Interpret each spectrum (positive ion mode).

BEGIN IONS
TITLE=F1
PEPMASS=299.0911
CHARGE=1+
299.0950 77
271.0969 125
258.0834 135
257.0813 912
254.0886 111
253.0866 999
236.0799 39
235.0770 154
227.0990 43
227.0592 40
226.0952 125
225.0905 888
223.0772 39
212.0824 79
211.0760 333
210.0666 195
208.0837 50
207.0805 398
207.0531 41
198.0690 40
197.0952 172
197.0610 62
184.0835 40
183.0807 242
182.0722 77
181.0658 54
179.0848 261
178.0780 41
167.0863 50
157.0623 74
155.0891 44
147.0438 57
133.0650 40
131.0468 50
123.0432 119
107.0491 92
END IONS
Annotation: Composition C17H15O5+; not identified further. Observed at 213 s.
Annotated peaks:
- 271.0969 = C16H15O4+ (CO lost)
- 257.0813 = C15H13O4+ (C2H2O lost)
- 253.0866 = C16H13O3+ (CH2O2 lost)
- 225.0905 = C15H13O2+ (C2H2O3 lost)
- 211.0760 = C14H11O2+ (C3H4O3 lost)
- 210.0666 = C14H10O2+•
- 207.0805 = C15H11O+ (C2H4O4 lost)
- 197.0952 = C14H13O+ (C3H2O4 lost)
- 183.0807 = C13H11O+ (C4H4O4 lost)
- 179.0848 = C14H11+ (C3H4O5 lost)
- 167.0863 = C13H11+ (C4H4O5 lost)
- 147.0438 = C9H7O2+ (C8H8O3 lost)
- 133.0650 = C9H9O+ (C8H6O4 lost)
- 123.0432 = C7H7O2+ (C10H8O3 lost)
- 107.0491 = C7H7O+ (C10H8O4 lost)

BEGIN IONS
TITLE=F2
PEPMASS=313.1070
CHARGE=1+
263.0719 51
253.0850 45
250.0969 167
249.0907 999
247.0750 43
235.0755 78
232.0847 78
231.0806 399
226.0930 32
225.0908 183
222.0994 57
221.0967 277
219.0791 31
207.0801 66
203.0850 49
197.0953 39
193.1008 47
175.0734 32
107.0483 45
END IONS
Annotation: Composition C18H17O5+; not identified further. Observed at 219 s.
Annotated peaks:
- 253.0850 = C16H13O3+ (C2H4O2 lost)
- 249.0907 = C17H13O2+ (CH2O2 + H2O lost)
- 247.0750 = C17H11O2+ (CH6O3 lost)
- 235.0755 = C16H11O2+ (C2H6O3 lost)
- 231.0806 = C17H11O+ (CH6O4 lost)
- 225.0908 = C15H13O2+ (C3H4O3 lost)
- 221.0967 = C16H13O+ (C2H4O4 lost)
- 207.0801 = C15H11O+ (C3H6O4 lost)
- 203.0850 = C16H11+ (C2H6O5 lost)
- 193.1008 = C15H13+ (C3H4O5 lost)
- 107.0483 = C7H7O+

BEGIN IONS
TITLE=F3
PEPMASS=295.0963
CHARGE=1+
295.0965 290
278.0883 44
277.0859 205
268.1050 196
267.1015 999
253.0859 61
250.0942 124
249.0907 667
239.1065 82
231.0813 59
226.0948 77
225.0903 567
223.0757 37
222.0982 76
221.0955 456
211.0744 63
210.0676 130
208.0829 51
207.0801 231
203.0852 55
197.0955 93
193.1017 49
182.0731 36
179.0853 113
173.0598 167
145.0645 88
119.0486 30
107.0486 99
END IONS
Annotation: Composition C18H15O4+; not identified further. Observed at 224 s.
Annotated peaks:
- 295.0965 = C18H15O4+ (precursor)
- 277.0859 = C18H13O3+ (H2O lost)
- 267.1015 = C17H15O3+ (CO lost)
- 253.0859 = C16H13O3+ (C2H2O lost)
- 249.0907 = C17H13O2+ (CH2O2 lost)
- 239.1065 = C16H15O2+ (C2O2 lost)
- 231.0813 = C17H11O+ (CH2O2 + H2O lost)
- 225.0903 = C15H13O2+ (C3H2O2 lost)
- 221.0955 = C16H13O+ (C2H2O3 lost)
- 211.0744 = C14H11O2+ (C4H4O2 lost)
- 210.0676 = C14H10O2+•
- 207.0801 = C15H11O+ (C3H4O3 lost)
- 203.0852 = C16H11+ (C2H4O4 lost)
- 197.0955 = C14H13O+ (C4H2O3 lost)
- 193.1017 = C15H13+ (C3H2O4 lost)
- 179.0853 = C14H11+ (C4H4O4 lost)
- 173.0598 = C11H9O2+ (C7H6O2 lost)
- 145.0645 = C10H9O+ (C8H6O3 lost)
- 107.0486 = C7H7O+ (C11H8O3 lost)

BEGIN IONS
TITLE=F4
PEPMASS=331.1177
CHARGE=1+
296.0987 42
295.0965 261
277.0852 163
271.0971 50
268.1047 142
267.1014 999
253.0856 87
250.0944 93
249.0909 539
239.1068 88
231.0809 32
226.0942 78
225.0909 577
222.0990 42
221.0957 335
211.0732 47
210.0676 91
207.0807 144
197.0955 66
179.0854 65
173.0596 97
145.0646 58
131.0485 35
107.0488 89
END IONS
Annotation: C18H19O6+; most likely C18H18O6 as [M+H]+. No structure assigned. Observed at 224 s.
Annotated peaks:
- 295.0965 = C18H15O4+ (2 H2O lost)
- 277.0852 = C18H13O3+ (3 H2O lost)
- 271.0971 = C16H15O4+ (C2H4O2 lost)
- 267.1014 = C17H15O3+ (CH2O2 + H2O lost)
- 253.0856 = C16H13O3+ (C2H6O3 lost)
- 249.0909 = C17H13O2+ (CH6O4 lost)
- 239.1068 = C16H15O2+ (C2H4O4 lost)
- 225.0909 = C15H13O2+ (C3H6O4 lost)
- 221.0957 = C16H13O+ (C2H6O5 lost)
- 207.0807 = C15H11O+ (C3H8O5 lost)
- 197.0955 = C14H13O+ (C4H6O5 lost)
- 179.0854 = C14H11+ (C4H8O6 lost)
- 173.0596 = C11H9O2+ (C7H10O4 lost)
- 145.0646 = C10H9O+ (C8H10O5 lost)
- 107.0488 = C7H7O+

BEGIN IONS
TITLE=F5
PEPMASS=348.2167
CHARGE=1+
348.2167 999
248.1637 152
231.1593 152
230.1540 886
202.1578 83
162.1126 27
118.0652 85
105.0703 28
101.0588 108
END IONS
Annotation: Composition C20H30NO4+; not identified further. Observed at 230 s.
Annotated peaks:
- 348.2167 = C20H30NO4+ (precursor)
- 248.1637 = C15H22NO2+ (C5H8O2 lost)
- 230.1540 = C15H20NO+ (C5H10O3 lost)
- 202.1578 = C14H20N+ (C6H10O4 lost)
- 118.0652 = C8H8N+
- 101.0588 = C5H9O2+

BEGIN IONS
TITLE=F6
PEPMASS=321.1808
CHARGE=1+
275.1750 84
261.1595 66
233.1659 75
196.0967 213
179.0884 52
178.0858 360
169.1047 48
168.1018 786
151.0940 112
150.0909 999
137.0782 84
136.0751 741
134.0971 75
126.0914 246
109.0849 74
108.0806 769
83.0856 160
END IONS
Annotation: C17H25N2O4+; most likely C17H24N2O4 as [M+H]+. No structure assigned. Observed at 240 s.
Annotated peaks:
- 275.1750 = C16H23N2O2+ (CH2O2 lost)
- 261.1595 = C15H21N2O2+ (C2H4O2 lost)
- 196.0967 = C10H14NO3+ (C7H11NO lost)
- 178.0858 = C10H12NO2+ (C7H13NO2 lost)
- 168.1018 = C9H14NO2+ (C8H11NO2 lost)
- 150.0909 = C9H12NO+ (C8H13NO3 lost)
- 136.0751 = C8H10NO+ (C9H15NO3 lost)
- 134.0971 = C9H12N+ (C8H13NO4 lost)
- 126.0914 = C7H12NO+ (C10H13NO3 lost)
- 108.0806 = C7H10N+
- 83.0856 = C6H11+

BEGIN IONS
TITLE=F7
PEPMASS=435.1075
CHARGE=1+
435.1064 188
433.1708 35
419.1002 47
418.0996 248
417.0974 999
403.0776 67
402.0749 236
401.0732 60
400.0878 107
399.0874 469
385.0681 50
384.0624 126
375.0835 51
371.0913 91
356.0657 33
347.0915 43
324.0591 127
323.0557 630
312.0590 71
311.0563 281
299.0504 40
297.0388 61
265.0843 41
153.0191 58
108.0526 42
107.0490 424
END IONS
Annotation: Composition C24H19O8+; not identified further. Observed at 245 s.
Annotated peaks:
- 435.1064 = C24H19O8+ (precursor)
- 417.0974 = C24H17O7+ (H2O lost)
- 402.0749 = C23H14O7+•
- 399.0874 = C24H15O6+ (2 H2O lost)
- 384.0624 = C23H12O6+•
- 371.0913 = C23H15O5+ (CH2O2 + H2O lost)
- 347.0915 = C21H15O5+ (C3H4O3 lost)
- 323.0557 = C18H11O6+ (C6H8O2 lost)
- 311.0563 = C17H11O6+ (C7H8O2 lost)
- 297.0388 = C16H9O6+ (C8H10O2 lost)
- 107.0490 = C7H7O+

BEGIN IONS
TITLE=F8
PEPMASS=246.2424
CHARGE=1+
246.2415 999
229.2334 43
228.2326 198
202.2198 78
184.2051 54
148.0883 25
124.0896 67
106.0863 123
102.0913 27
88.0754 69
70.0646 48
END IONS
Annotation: Composition C14H32NO2+; not identified further. Observed at 274 s.
Annotated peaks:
- 246.2415 = C14H32NO2+ (precursor)
- 228.2326 = C14H30NO+ (H2O lost)
- 184.2051 = C12H26N+ (C2H6O2 lost)

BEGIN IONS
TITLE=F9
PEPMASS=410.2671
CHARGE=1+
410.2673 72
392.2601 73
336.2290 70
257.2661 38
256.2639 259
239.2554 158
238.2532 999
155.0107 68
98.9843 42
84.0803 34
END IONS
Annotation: [M+H]+ of LPE O-14:1, C19H40NO6P. Observed at 359 s.
Annotated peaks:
- 410.2673 = C19H41NO6P+ (precursor)
- 336.2290 = C16H35NO4P+ (C3H6O2 lost)
- 256.2639 = C16H34NO+ (C3H7O5P lost)
- 238.2532 = C16H32N+ (C3H9O6P lost)
- 155.0107 = C3H8O5P+
- 98.9843 = H4O4P+

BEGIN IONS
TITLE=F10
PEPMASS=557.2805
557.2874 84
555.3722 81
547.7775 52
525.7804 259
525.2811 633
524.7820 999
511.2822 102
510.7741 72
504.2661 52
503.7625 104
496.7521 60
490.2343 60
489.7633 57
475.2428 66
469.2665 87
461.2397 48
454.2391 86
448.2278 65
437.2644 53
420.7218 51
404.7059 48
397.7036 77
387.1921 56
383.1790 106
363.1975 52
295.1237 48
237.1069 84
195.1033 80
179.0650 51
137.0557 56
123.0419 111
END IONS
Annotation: No annotation. Observed at 360 s.

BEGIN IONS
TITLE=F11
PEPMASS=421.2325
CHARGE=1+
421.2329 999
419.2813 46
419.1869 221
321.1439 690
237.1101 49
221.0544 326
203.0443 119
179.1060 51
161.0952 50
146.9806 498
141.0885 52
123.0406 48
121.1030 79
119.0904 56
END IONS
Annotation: C18H39NaO7P+; most likely C18H39O7P as [M+Na]+. No structure assigned. Class: Organic phosphoric acids and derivatives. Observed at 402 s.
Annotated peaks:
- 421.2329 = C18H39NaO7P+ (precursor)
- 321.1439 = C12H27NaO6P+ (C6H12O lost)
- 221.0544 = C6H15NaO5P+
- 203.0443 = C6H13NaO4P+
- 179.1060 = C11H15O2+
- 161.0952 = C11H13O+
- 141.0885 = C6H14NaO2+
Possible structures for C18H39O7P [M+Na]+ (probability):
- 17% Tri(butoxyethyl)phosphate, CCCCOCCOP(=O)(OCCOCCCC)OCCOCCCC
- 83% other

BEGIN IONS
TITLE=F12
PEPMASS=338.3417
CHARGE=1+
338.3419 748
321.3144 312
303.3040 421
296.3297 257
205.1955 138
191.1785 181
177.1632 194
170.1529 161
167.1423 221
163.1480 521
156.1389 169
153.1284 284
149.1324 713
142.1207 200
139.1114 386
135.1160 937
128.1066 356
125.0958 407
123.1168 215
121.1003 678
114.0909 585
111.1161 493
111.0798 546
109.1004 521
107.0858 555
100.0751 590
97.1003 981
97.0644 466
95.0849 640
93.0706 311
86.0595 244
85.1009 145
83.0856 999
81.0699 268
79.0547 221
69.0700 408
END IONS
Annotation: Composition C22H44NO+; not identified further. Class: Fatty Acyls. Observed at 546 s.
Annotated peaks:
- 338.3419 = C22H44NO+ (precursor)
- 321.3144 = C22H41O+ (NH3 lost)
- 303.3040 = C22H39+ (H2O + NH3 lost)
- 296.3297 = C20H42N+ (C2H2O lost)
- 177.1632 = C13H21+ (C9H23NO lost)
- 170.1529 = C10H20NO+ (C12H24 lost)
- 167.1423 = C11H19O+ (C11H25N lost)
- 163.1480 = C12H19+ (C10H25NO lost)
- 156.1389 = C9H18NO+ (C13H26 lost)
- 149.1324 = C11H17+ (C11H27NO lost)
- 139.1114 = C9H15O+ (C13H29N lost)
- 135.1160 = C10H15+
- 128.1066 = C7H14NO+
- 125.0958 = C8H13O+
- 123.1168 = C9H15+
- 121.1003 = C9H13+
- 114.0909 = C6H12NO+
- 111.1161 = C8H15+
- 111.0798 = C7H11O+
- 109.1004 = C8H13+
- 107.0858 = C8H11+
- 100.0751 = C5H10NO+
- 97.1003 = C7H13+
- 97.0644 = C6H9O+
- 95.0849 = C7H11+
- 93.0706 = C7H9+
- 86.0595 = C4H8NO+
- 85.1009 = C6H13+
- 83.0856 = C6H11+
- 81.0699 = C6H9+
- 79.0547 = C6H7+
- 69.0700 = C5H9+

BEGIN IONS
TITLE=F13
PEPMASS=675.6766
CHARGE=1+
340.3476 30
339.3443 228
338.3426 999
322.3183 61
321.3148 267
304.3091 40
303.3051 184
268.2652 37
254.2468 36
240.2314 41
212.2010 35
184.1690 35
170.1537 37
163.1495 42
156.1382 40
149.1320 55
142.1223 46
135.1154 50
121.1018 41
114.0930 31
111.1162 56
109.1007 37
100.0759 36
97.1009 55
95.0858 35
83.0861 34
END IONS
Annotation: Composition C44H87N2O2+; not identified further. Class: Fatty Acyls. Observed at 548 s.
Annotated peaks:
- 338.3426 = C22H44NO+
- 321.3148 = C22H41O+
- 303.3051 = C22H39+
- 240.2314 = C15H30NO+
- 149.1320 = C11H17+
- 142.1223 = C8H16NO+
- 121.1018 = C9H13+
- 111.1162 = C8H15+
- 97.1009 = C7H13+

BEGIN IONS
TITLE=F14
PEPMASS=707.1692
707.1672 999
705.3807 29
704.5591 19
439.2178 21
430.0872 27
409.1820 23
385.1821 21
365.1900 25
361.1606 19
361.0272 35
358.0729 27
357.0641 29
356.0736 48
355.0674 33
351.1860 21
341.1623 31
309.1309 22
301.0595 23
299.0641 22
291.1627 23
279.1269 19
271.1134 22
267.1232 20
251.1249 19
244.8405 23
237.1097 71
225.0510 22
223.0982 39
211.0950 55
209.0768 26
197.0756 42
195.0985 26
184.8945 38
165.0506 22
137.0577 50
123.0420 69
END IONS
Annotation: No annotation. Observed at 562 s.

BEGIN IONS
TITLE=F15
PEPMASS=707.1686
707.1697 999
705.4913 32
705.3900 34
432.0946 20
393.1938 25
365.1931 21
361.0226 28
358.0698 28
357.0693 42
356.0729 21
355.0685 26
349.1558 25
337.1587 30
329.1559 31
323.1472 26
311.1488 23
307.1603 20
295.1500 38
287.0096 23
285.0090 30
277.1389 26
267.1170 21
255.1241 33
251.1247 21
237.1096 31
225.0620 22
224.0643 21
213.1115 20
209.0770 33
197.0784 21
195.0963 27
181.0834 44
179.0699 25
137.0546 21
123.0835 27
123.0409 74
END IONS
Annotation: Unknown. Observed at 564 s.

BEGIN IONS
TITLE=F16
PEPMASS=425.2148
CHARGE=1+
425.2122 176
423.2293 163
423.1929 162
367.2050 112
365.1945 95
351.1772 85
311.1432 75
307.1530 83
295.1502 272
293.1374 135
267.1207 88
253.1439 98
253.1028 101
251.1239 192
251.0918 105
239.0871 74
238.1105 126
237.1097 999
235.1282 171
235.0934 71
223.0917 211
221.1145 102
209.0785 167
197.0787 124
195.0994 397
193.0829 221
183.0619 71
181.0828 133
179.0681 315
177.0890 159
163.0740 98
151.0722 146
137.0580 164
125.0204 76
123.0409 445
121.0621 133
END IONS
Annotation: C20H34NaO8+; most likely C20H34O8 as [M+Na]+. No structure assigned. Observed at 654 s.
Annotated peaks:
- 425.2122 = C20H34NaO8+ (precursor)
- 351.1772 = C17H28NaO6+ (C3H6O2 lost)
- 295.1502 = C14H24NaO5+ (C6H10O3 lost)
- 267.1207 = C12H20NaO5+ (C8H14O3 lost)
- 253.1439 = C14H21O4+ (C6H13NaO4 lost)
- 251.1239 = C12H20NaO4+ (C8H14O4 lost)
- 237.1097 = C11H18NaO4+ (C9H16O4 lost)
- 235.0934 = C11H16NaO4+ (C9H18O4 lost)
- 221.1145 = C11H18NaO3+
- 209.0785 = C9H14NaO4+
- 197.0787 = C8H14NaO4+
- 195.0994 = C9H16NaO3+
- 193.0829 = C9H14NaO3+
- 183.0619 = C7H12NaO4+
- 181.0828 = C8H14NaO3+
- 179.0681 = C8H12NaO3+
- 177.0890 = C9H14NaO2+
- 151.0722 = C7H12NaO2+
- 137.0580 = C6H10NaO2+
- 125.0204 = C4H6NaO3+
- 123.0409 = C5H8NaO2+
- 121.0621 = C6H10NaO+

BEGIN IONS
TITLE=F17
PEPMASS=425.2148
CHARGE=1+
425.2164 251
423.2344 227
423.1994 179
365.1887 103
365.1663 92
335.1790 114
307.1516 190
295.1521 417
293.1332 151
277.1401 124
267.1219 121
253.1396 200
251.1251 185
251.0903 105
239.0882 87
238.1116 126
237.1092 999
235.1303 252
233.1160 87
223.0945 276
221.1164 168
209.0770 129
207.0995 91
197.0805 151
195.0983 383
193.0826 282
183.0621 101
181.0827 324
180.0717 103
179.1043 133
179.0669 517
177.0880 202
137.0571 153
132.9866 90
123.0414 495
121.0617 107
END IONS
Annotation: C20H34NaO8+; most likely C20H34O8 as [M+Na]+. No structure assigned. Observed at 685 s.
Annotated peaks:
- 425.2164 = C20H34NaO8+ (precursor)
- 307.1516 = C15H24NaO5+ (C5H10O3 lost)
- 295.1521 = C14H24NaO5+ (C6H10O3 lost)
- 277.1401 = C14H22NaO4+ (C6H12O4 lost)
- 267.1219 = C14H19O5+ (C6H15NaO3 lost)
- 253.1396 = C12H22NaO4+ (C8H12O4 lost)
- 251.1251 = C12H20NaO4+ (C8H14O4 lost)
- 239.0882 = C10H16NaO5+ (C10H18O3 lost)
- 237.1092 = C11H18NaO4+ (C9H16O4 lost)
- 235.1303 = C12H20NaO3+ (C8H14O5 lost)
- 233.1160 = C14H17O3+ (C6H17NaO5 lost)
- 223.0945 = C10H16NaO4+
- 221.1164 = C13H17O3+
- 207.0995 = C10H16NaO3+
- 197.0805 = C10H13O4+
- 195.0983 = C9H16NaO3+
- 193.0826 = C9H14NaO3+
- 183.0621 = C7H12NaO4+
- 181.0827 = C8H14NaO3+
- 179.1043 = C9H16NaO2+
- 179.0669 = C8H12NaO3+
- 177.0880 = C9H14NaO2+
- 137.0571 = C6H10NaO2+
- 123.0414 = C5H8NaO2+
- 121.0617 = C6H10NaO+

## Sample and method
Source: Ceratotherium simum simum
Mass spectrometer: maXis
Preparation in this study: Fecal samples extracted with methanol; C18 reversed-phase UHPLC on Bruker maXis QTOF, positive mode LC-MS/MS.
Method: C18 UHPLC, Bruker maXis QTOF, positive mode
Material: feces
Extract: methanol
Data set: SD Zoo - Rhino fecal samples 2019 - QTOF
